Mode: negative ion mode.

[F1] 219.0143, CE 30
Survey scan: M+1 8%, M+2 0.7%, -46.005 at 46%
99.0076[999] [C4H3O3-]
129.0184[606] [C5H5O4- loss of C2H2O4]
83.0489[547]
71.0126[458] [C3H3O2-]
111.0076[442] [C5H3O3-]
145.0500[425]
57.0333[296] [C3H5O-]
87.0075[260] [C3H3O3-]
85.0282[218] [C4H5O2-]
73.0279[100] [C3H5O2-]
83.0123[93] [C4H3O2-]
101.0600[75]
127.0387[49]
-> Ion formula probably C7H7O8-. It comes off at 1.9 min.

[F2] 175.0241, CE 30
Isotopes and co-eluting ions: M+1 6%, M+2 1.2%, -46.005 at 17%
115.0026[999] [C4H3O4- loss of C2H4O2]
175.0241[396] [precursor]
87.0075[390] [C3H3O3- loss of C3H4O3]
71.0126[307] [C3H3O2-]
59.0125[217] [C2H3O2-]
73.0281[28] [C3H5O2-]
85.0280[27] [C4H5O2- loss of C2H2O4]
127.0026[21]
72.9920[19] [C2HO3-]
83.0128[12] [C4H3O2- loss of C2H4O4]
-> Putatively Ascorbic acid (C6H8O6, [M-H]-): O=C1OC(C(O)CO)C(O)=C1O The isomer OCC(O)c1oc(O)c(O)c1O fits about as well. Belongs to Organoheterocyclic compounds > Dihydrofurans. It comes off at 1.4 min.

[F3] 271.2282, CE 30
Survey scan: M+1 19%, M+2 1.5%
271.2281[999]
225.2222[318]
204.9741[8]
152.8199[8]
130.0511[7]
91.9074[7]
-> No annotation. It comes off at 1.1 min.

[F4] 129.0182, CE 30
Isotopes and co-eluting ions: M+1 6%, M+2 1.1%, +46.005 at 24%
55.0176[999] [C3H3O- loss of C2H2O3]
129.0182[71] [precursor]
67.0178[63] [C4H3O- loss of CH2O3]
57.0333[62] [C3H5O- loss of C2O3]
-> Composition C5H5O4-; not identified further. It comes off at 1.9 min.

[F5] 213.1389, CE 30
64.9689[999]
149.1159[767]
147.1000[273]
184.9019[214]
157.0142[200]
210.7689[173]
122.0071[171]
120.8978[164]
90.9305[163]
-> Unassigned. It comes off at 2.2 min.

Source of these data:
Source: Arabidopsis thaliana
Acquired on: Thermo Q Exactive HF hybrid Orbitrap
Preparation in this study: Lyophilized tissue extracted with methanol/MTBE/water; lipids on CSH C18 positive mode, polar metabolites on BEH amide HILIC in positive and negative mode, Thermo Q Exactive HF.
Method: HILIC amide, negative mode
Material: plant tissue
Title: Arabidopsis Nit1 knockout metabolomics
Repository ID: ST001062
